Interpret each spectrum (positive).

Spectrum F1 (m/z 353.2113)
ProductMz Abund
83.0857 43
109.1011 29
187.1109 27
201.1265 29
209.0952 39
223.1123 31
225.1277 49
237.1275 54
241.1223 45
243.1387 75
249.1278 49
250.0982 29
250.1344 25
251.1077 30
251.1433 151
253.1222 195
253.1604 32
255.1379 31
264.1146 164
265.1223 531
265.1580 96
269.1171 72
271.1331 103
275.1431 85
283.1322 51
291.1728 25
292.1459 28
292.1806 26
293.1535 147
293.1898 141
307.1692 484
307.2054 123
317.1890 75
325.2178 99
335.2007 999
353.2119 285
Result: The ion is C23H29O3+. Elutes at 7.5 min.
Fragment ions: 83.0857 C6H11+; 225.1277 C16H17O+; 237.1275 C17H17O+; 241.1223 C16H17O2+; 243.1387 C16H19O2+; 249.1278 C18H17O+; 251.1433 C18H19O+; 253.1222 C17H17O2+; 264.1146 C18H16O2+•; 265.1223 C18H17O2+ (C5H12O lost); 265.1580 C19H21O+ (C4H8O2 lost); 269.1171 C17H17O3+ (C6H12 lost); 271.1331 C17H19O3+ (C6H10 lost); 275.1431 C20H19O+ (C3H10O2 lost); 283.1322 C18H19O3+ (C5H10 lost); 293.1535 C20H21O2+ (C3H8O lost); 293.1898 C21H25O+ (C2H4O2 lost); 307.1692 C21H23O2+ (C2H6O lost); 307.2054 C22H27O+ (CH2O2 lost); 317.1890 C23H25O+ (2 H2O lost); 335.2007 C23H27O2+ (H2O lost); 353.2119 precursor

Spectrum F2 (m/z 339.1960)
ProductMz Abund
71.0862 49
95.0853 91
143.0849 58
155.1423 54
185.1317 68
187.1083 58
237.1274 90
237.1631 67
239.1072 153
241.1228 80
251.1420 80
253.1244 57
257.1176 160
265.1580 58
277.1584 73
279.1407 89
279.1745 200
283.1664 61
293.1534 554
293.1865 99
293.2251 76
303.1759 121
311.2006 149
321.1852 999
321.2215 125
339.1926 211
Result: The ion is C22H27O3+. Elutes at 7.5 min.
Fragment ions: 71.0862 C5H11+; 95.0853 C7H11+; 143.0849 C11H11+; 155.1423 C10H19O+; 185.1317 C14H17+; 237.1274 C17H17O+; 237.1631 C18H21+; 239.1072 C16H15O2+; 241.1228 C16H17O2+ (C6H10O lost); 257.1176 C16H17O3+ (C6H10 lost); 265.1580 C19H21O+ (C3H6O2 lost); 277.1584 C20H21O+ (C2H6O2 lost); 279.1745 C20H23O+ (C2H4O2 lost); 293.1534 C20H21O2+ (C2H6O lost); 311.2006 C21H27O2+ (CO lost); 321.1852 C22H25O2+ (H2O lost); 339.1926 precursor

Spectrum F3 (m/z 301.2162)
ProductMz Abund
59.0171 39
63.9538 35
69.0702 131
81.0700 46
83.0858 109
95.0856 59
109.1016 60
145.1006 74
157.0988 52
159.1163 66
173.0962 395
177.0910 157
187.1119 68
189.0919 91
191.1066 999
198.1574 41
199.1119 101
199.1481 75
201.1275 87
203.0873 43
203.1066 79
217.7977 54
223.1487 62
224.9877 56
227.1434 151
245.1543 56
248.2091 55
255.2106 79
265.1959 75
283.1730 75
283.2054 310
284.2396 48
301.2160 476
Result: The ion is C20H29O2+. Elutes at 7.5 min.
Fragment ions: 69.0702 C5H9+; 81.0700 C6H9+; 83.0858 C6H11+; 95.0856 C7H11+; 109.1016 C8H13+; 145.1006 C11H13+; 159.1163 C12H15+; 173.0962 C12H13O+; 177.0910 C11H13O2+; 187.1119 C13H15O+; 189.0919 C12H13O2+; 191.1066 C12H15O2+; 199.1119 C14H15O+; 199.1481 C15H19+; 201.1275 C14H17O+; 203.1066 C13H15O2+ (C7H14 lost); 223.1487 C17H19+ (C3H10O2 lost); 227.1434 C16H19O+ (C4H10O lost); 245.1543 C16H21O2+ (C4H8 lost); 255.2106 C19H27+ (CH2O2 lost); 265.1959 C20H25+ (2 H2O lost); 283.2054 C20H27O+ (H2O lost); 301.2160 precursor

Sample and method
Source given for the study: environmental samples
MS platform: Q Exactive
Method: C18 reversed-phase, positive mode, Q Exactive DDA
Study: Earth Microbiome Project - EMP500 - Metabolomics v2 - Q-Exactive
